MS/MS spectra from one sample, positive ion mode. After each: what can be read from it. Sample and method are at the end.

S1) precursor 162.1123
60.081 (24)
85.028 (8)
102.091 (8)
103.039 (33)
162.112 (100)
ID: The ion is C7H16NO3+. Retention 16 s.
Peak assignments: 162.112 C7H16NO3+ (precursor); 103.039 C4H7O3+ (C3H9N lost); 102.091 C5H12NO+ (C2H4O2 lost); 85.028 C4H5O2+ (C3H11NO lost); 60.081 C3H10N+

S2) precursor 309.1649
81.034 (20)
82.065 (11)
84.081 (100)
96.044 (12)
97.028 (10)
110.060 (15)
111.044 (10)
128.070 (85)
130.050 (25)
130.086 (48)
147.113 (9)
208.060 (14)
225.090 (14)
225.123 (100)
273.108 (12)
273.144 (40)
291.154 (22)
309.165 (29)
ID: [M+H]+ of C12H24N2O7. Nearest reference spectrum fructosyl-lysine, C(=O)(CNCCCCC(N)C(=O)O)C(O)C(O)C(O)CO; the fit is partial, so an isomer is as likely. Retention 22 s.
Peak assignments: 309.165 C12H25N2O7+ (precursor); 291.154 C12H23N2O6+ (H2O lost); 273.144 C12H21N2O5+ (2 H2O lost); 225.123 C11H17N2O3+ (CH8O4 lost); 147.113 C6H15N2O2+; 130.086 C6H12NO2+; 128.070 C6H10NO2+; 111.044 C6H7O2+; 110.060 C6H8NO+; 96.044 C5H6NO+; 84.081 C5H10N+; 82.065 C5H8N+; 81.034 C5H5O+

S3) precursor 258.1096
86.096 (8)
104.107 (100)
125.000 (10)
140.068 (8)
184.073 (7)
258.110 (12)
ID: C8H21NO6P, seen as [M]+. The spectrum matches Glycero-3-phosphocholine, C(C[N+](C)(C)C)OP(=O)(O)OCC(O)CO (MSI level 2). Retention 22 s.
Peak assignments: 258.110 C8H21NO6P+ (precursor); 184.073 C5H15NO4P+ (C3H6O2 lost); 125.000 C2H6O4P+; 104.107 C5H14NO+; 86.096 C5H12N+

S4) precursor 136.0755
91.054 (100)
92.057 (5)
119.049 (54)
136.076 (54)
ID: The ion is C8H10NO+. Possibly formed in the source. Retention 22 s.
Peak assignments: 136.076 C8H10NO+ (precursor); 119.049 C8H7O+ (NH3 lost); 91.054 C7H7+ (CH3NO lost)

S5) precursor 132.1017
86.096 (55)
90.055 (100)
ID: The ion is C6H14NO2+. Class: Carboxylic acids and derivatives. Retention 23 s.
Peak assignments: 90.055 C3H8NO2+ (C3H6 lost); 86.096 C5H12N+ (CH2O2 lost)

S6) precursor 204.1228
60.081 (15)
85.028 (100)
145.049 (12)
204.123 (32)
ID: [M]+, C9H18NO4, CC(=O)OC(CC(=O)O)C[N+](C)(C)C, Acetylcarnitine [level 2] Shorthand CAR 2:0. Retention 23 s.
Peak assignments: 204.123 C9H18NO4+ (precursor); 145.049 C6H9O4+ (piece *CC(CC(=O)O)OC(C)=O); 85.028 C4H5O2+ acylcarnitine marker; 60.081 C3H10N+ protonated trimethylamine

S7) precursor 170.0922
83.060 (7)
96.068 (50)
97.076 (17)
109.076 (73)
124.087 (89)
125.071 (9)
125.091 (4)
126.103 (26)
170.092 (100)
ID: Putatively 3-methylhistidine (C7H11N3O2, [M+H]+): NC(Cc1cncn1C)C(=O)O Could also be 1-Methyl-L-histidine (Cn1cnc(CC(N)C(=O)O)c1). Retention 24 s.
Peak assignments: 170.092 C7H12N3O2+ (precursor); 126.103 C6H12N3+ (CO2 lost); 125.071 C6H9N2O+ (CH3NO lost); 124.087 C6H10N3+ (CH2O2 lost); 109.076 C6H9N2+ (CH3NO2 lost); 97.076 C5H9N2+ (C2H3NO2 lost); 83.060 C4H7N2+ (C3H5NO2 lost)

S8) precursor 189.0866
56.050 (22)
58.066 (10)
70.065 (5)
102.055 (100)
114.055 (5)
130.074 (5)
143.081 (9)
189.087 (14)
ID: The ion is C7H13N2O4+. Possibly formed in the source. Retention 24 s.
Peak assignments: 189.087 C7H13N2O4+ (precursor); 143.081 C6H11N2O2+ (CH2O2 lost); 114.055 C5H8NO2+ (C2H5NO2 lost); 102.055 C4H8NO2+ (C3H5NO2 lost); 70.065 C4H8N+; 58.066 C3H8N+; 56.050 C3H6N+

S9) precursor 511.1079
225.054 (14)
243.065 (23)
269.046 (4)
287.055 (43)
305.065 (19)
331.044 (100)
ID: Formula C22H22O14 ([M+H]+), rings plus double bonds: 12. No structure assigned. Retention 25 s.
Peak assignments: 331.044 C16H11O8+; 305.065 C15H13O7+; 287.055 C15H11O6+; 243.065 C14H11O4+; 225.054 C14H9O3+

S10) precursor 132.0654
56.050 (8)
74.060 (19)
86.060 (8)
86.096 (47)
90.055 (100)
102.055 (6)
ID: The ion is C5H10NO3+. Possibly formed in the source. Retention 27 s.
Peak assignments: 102.055 C4H8NO2+ (CH2O lost); 90.055 C3H8NO2+ (C2H2O lost); 86.060 C4H8NO+ (CH2O2 lost); 74.060 C3H8NO+ (C2H2O2 lost); 56.050 C3H6N+ (C2H4O3 lost)

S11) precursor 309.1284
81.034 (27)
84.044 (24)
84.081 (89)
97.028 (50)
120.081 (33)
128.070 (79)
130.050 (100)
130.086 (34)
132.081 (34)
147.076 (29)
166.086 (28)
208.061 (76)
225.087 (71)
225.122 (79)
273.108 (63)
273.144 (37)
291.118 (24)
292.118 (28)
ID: Ion C11H21N2O8+, likely [M+H]+ of C11H20N2O8; structure open. Class: Carboxylic acids and derivatives. Retention 27 s.
Candidates for C11H20N2O8 [M+H]+, with the chance of each: NC(=O)CCC(NCC(=O)C(O)C(O)C(O)CO)C(=O)O, p=48%; none of these, p=52%
Peak assignments: 291.118 C11H19N2O7+ (H2O lost); 273.108 C11H17N2O6+ (2 H2O lost); 225.087 C10H13N2O4+ (CH8O4 lost); 208.061 C10H10NO4+; 166.086 C9H12NO2+; 147.076 C5H11N2O3+; 132.081 C9H10N+; 130.086 C6H12NO2+; 130.050 C5H8NO3+; 128.070 C6H10NO2+; 120.081 C8H10N+; 97.028 C5H5O2+; 84.081 C5H10N+; 84.044 C4H6NO+; 81.034 C5H5O+

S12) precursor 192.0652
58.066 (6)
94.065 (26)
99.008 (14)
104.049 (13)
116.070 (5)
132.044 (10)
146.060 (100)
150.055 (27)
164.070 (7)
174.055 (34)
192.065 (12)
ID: The ion is C10H10NO3+. Retention 30 s.
Peak assignments: 192.065 C10H10NO3+ (precursor); 174.055 C10H8NO2+ (H2O lost); 164.070 C9H10NO2+ (CO lost); 150.055 C8H8NO2+ (C2H2O lost); 146.060 C9H8NO+ (CH2O2 lost); 132.044 C8H6NO+ (C2H4O2 lost); 104.049 C7H6N+ (C3H4O3 lost); 99.008 C4H3O3+ (C6H7N lost); 94.065 C6H8N+ (C4H2O3 lost)

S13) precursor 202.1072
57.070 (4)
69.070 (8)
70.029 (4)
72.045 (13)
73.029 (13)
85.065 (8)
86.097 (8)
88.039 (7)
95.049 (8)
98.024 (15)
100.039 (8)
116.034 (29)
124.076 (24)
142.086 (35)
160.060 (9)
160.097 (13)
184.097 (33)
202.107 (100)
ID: The ion is C9H16NO4+. Retention 34 s.
Peak assignments: 202.107 C9H16NO4+ (precursor); 184.097 C9H14NO3+ (H2O lost); 160.097 C7H14NO3+ (C2H2O lost); 160.060 C6H10NO4+ (C3H6 lost); 142.086 C7H12NO2+ (C2H4O2 lost); 124.076 C7H10NO+ (C2H6O3 lost); 116.034 C4H6NO3+ (C5H10O lost); 100.039 C4H6NO2+; 98.024 C4H4NO2+; 95.049 C6H7O+; 88.039 C3H6NO2+; 86.097 C5H12N+; 85.065 C5H9O+; 73.029 C3H5O2+; 72.045 C3H6NO+; 70.029 C3H4NO+; 69.070 C5H9+; 57.070 C4H9+

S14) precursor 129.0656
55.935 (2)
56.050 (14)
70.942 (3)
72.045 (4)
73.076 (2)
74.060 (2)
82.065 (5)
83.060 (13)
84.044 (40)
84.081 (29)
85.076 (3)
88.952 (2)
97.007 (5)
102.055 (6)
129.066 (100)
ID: The ion is C5H9N2O2+. Class: Carboxylic acids and derivatives. Retention 35 s.
Peak assignments: 129.066 C5H9N2O2+ (precursor); 102.055 C4H8NO2+ (HCN lost); 85.076 C4H9N2+ (CO2 lost); 84.044 C4H6NO+ (CH3NO lost); 83.060 C4H7N2+ (CH2O2 lost); 74.060 C3H8NO+ (C2HNO lost); 73.076 C3H9N2+ (C2O2 lost); 72.045 C3H6NO+ (C2H3NO lost); 56.050 C3H6N+ (C2H3NO2 lost)

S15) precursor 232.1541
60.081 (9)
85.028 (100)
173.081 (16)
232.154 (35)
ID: CAR 4:0, C11H21NO4, [M+H]+; acylcarnitine by its class-specific fragments. Branching and the place of the chain on the backbone are not determined. Retention 37 s.
Peak assignments: 232.154 C11H22NO4+ (precursor); 173.081 C8H13O4+ (C3H9N lost); 85.028 C4H5O2+; 60.081 C3H10N+

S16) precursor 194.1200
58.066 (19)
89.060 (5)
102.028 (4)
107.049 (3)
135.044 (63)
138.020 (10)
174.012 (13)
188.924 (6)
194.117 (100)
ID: Ion C11H16NO2+, likely [M+H]+ of C11H15NO2; structure open. Retention 38 s.
Candidates for C11H15NO2 [M+H]+, with the chance of each: Butyl 4-aminobenzoate, CCCCOC(=O)c1ccc(N)cc1, p=17%; none of these, p=83%
Peak assignments: 194.117 C11H16NO2+ (precursor); 135.044 C8H7O2+ (C3H9N lost); 107.049 C7H7O+ (C4H9NO lost); 58.066 C3H8N+

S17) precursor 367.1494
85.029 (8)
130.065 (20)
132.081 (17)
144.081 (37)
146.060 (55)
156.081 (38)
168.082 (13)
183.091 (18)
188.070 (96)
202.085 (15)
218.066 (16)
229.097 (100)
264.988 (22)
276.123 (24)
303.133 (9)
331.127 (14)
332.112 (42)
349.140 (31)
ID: Tentative: 1-beta-D-Glucopyranosyl-L-tryptophan (C17H22N2O7, [M+H]+), NC(Cc1cn(C2OC(CO)C(O)C(O)C2O)c2ccccc12)C(=O)O, or a close isomer. Retention 46 s.
Peak assignments: 332.112 C17H18NO6+ (H2O + NH3 lost); 303.133 C16H19N2O4+ (CH2O2 + H2O lost); 276.123 C15H18NO4+ (C2H5NO3 lost); 229.097 C13H13N2O2+; 218.066 C8H12NO6+; 202.085 C12H12NO2+; 188.070 C11H10NO2+; 183.091 C12H11N2+; 168.082 C12H10N+; 156.081 C11H10N+; 146.060 C9H8NO+; 144.081 C10H10N+; 132.081 C9H10N+; 130.065 C9H8N+; 85.029 C4H5O2+

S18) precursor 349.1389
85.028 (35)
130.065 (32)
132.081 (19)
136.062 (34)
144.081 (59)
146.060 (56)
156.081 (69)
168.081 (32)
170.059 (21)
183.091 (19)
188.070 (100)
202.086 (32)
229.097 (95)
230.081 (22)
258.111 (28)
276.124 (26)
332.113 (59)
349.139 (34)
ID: The ion is C17H21N2O6+. Retention 46 s.
Peak assignments: 349.139 C17H21N2O6+ (precursor); 332.113 C17H18NO6+ (NH3 lost); 276.124 C15H18NO4+ (C2H3NO2 lost); 258.111 C15H16NO3+ (C2H5NO3 lost); 230.081 C13H12NO3+; 229.097 C13H13N2O2+; 202.086 C12H12NO2+; 188.070 C11H10NO2+; 183.091 C12H11N2+; 170.059 C11H8NO+; 168.081 C12H10N+; 156.081 C11H10N+; 146.060 C9H8NO+; 144.081 C10H10N+; 132.081 C9H10N+; 130.065 C9H8N+; 85.028 C4H5O2+

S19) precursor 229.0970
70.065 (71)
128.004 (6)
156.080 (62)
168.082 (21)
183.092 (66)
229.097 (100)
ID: The ion is C13H13N2O2+. Retention 47 s.
Candidates for C13H12N2O2 [M+H]+, with the chance of each: 1,2,3,4-tetrahydroazepino[4,5-b]indole-2-carboxylic acid, O=C(O)C1CC2=c3ccccc3=NC2=CCN1, p=24%; CC1=NC(C(=O)O)Cc2c1[nH]c1ccccc21, p=18%; 1,4,10,10a-tetrahydrophenazine-1-carboxylic acid, O=C(O)C1C=CCC2=Nc3ccccc3NC21, p=11%; 1,2,5,6-tetrahydroazepino[4,5-b]indole-5-carboxylic acid, O=C(O)C1C=NCCc2c1[nH]c1ccccc21, p=4%; none of these, p=43%
Peak assignments: 229.097 C13H13N2O2+ (precursor); 183.092 C12H11N2+ (CH2O2 lost); 168.082 C12H10N+ (CH3NO2 lost); 156.080 C11H10N+ (C2H3NO2 lost); 70.065 C4H8N+

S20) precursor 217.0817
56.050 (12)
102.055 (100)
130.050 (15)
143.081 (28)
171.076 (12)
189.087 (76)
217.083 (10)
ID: Ion C8H13N2O5+, likely [M+H]+ of C8H12N2O5; structure open. Retention 48 s.
Candidates, with the chance of each: 2-[4-(carboxymethyl)-3-oxopiperazin-1-yl]acetic acid, O=C(O)CN1CCN(CC(=O)O)C(=O)C1 as [M+H]+, p=29%; Ethylenediaminetriacetic acid, O=C(O)CNCCN(CC(=O)O)CC(=O)O as [M+H-H2O]+, p=18%; none of these, p=53%
Peak assignments: 217.083 C8H13N2O5+ (precursor); 189.087 C7H13N2O4+ (CO lost); 171.076 C7H11N2O3+ (CH2O2 lost); 143.081 C6H11N2O2+ (C2H2O3 lost); 130.050 C5H8NO3+ (C3H5NO2 lost); 102.055 C4H8NO2+; 56.050 C3H6N+

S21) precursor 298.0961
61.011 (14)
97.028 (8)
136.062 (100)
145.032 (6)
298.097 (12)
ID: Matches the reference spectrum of 5'-methylthioadenosine. Formula C11H15N5O3S, ion [M+H]+, structure CSCC1OC(n2cnc3c(N)ncnc32)C(O)C1O. Retention 58 s.
Peak assignments: 298.097 C11H16N5O3S+ (precursor); 145.032 C6H9O2S+; 136.062 C5H6N5+ protonated adenine; 97.028 C5H5O2+; 61.011 C2H5S+

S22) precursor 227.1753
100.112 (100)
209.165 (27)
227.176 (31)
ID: The ion is C12H23N2O2+. Retention 74 s.
Peak assignments: 227.176 C12H23N2O2+ (precursor); 209.165 C12H21N2O+ (H2O lost); 100.112 C6H14N+

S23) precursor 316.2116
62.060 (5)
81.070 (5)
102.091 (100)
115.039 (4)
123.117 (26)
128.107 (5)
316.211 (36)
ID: Ion C16H30NO5+, likely [M+H]+ of C16H29NO5; structure open. Retention 125 s.
Candidates for C16H29NO5 [M+H]+, with the chance of each: COC(=O)CCC(=O)OCCN1C(C)(C)CC(O)CC1(C)C, p=11%; CC1(C)CC(OC(=O)CCCC(=O)O)CC(C)(C)N1CCO (in silico), p=3%; COC(=O)CCC(=O)OC1CC(C)(C)N(CCO)C(C)(C)C1 (in silico), p=3%; none of these, p=83%
Peak assignments: 316.211 C16H30NO5+ (precursor); 128.107 C7H14NO+; 123.117 C9H15+; 115.039 C5H7O3+; 102.091 C5H12NO+; 81.070 C6H9+; 62.060 C2H8NO+

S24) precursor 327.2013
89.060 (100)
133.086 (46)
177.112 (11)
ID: [M+H]+ of C14H30O8: heptaethylene glycol, OCCOCCOCCOCCOCCOCCOCCO. Retention 134 s.
Candidates for C14H30O8 [M+H]+, with the chance of each: heptaethylene glycol, OCCOCCOCCOCCOCCOCCOCCO, p=97%; none of these, p=3%
Peak assignments: 177.112 C8H17O4+ (piece *CCOCCOCCOCCO); 133.086 C6H13O3+ (piece *CCOCCOCCO); 89.060 C4H9O2+ (piece *CCOCCO)

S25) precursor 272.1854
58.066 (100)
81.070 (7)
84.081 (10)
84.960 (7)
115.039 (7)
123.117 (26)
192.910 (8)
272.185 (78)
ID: Ion C14H26NO4+, likely [M+H]+ of C14H25NO4; structure open. Retention 135 s.
Candidates for C14H25NO4 [M+H]+, with the chance of each: COC(=O)CCC(=O)OC1CC(C)(C)NC(C)(C)C1, p=25%; CC1(C)CC(OC(=O)CCCC(=O)O)CC(C)(C)N1, p=23%; CC(CC(=O)OC1CC(C)(C)NC(C)(C)C1)C(=O)O, p=4%; none of these, p=48%
Peak assignments: 272.185 C14H26NO4+ (precursor); 123.117 C9H15+; 115.039 C5H7O3+; 84.081 C5H10N+; 81.070 C6H9+; 58.066 C3H8N+

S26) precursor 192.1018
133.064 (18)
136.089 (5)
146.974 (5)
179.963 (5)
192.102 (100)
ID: The ion is C11H14NO2+. Retention 135 s.
Peak assignments: 192.102 C11H14NO2+ (precursor); 136.089 C9H12O+•; 133.064 C9H9O+ (C2H5NO lost)

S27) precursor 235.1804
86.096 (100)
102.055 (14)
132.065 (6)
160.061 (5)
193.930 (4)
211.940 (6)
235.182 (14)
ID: Ion C14H23N2O+, likely [M+H]+ of C14H22N2O; structure open. Class: Benzene and substituted derivatives. Retention 139 s.
Peak assignments: 235.182 C14H23N2O+ (precursor); 86.096 C5H12N+

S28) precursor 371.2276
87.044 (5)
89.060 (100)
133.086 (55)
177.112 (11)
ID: [M+H]+ of C16H34O9: Octaethylene glycol, OCCOCCOCCOCCOCCOCCOCCOCCO. Retention 148 s.
Candidates for C16H34O9 [M+H]+, with the chance of each: Octaethylene glycol, OCCOCCOCCOCCOCCOCCOCCOCCO, p=92%; none of these, p=8%
Peak assignments: 177.112 C8H17O4+ (piece *CCOCCOCCOCCO); 133.086 C6H13O3+ (piece *CCOCCOCCO); 89.060 C4H9O2+ (piece *CCOCCO); 87.044 C4H7O2+

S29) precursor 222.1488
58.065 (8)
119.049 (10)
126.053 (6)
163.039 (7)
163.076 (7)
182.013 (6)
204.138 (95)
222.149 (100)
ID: The ion is C13H20NO2+. Retention 150 s.
Peak assignments: 222.149 C13H20NO2+ (precursor); 204.138 C13H18NO+ (H2O lost); 163.076 C10H11O2+ (C3H9N lost); 119.049 C8H7O+; 58.065 C3H8N+

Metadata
Species: Rattus norvegicus
Instrument: Q Exactive
Preparation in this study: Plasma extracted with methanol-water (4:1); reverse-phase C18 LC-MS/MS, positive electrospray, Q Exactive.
Extract: methanol-water (4:1)
Method: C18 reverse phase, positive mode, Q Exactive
Light cycle: circadian disruption
Treatment: prebiotic diet
Time: day 60
Material: blood plasma
Latitude and longitude as deposited: 40.10 N, 102.50 W
Strain: Sprague-Dawley
Project: ONR Primary - Rat - plasma
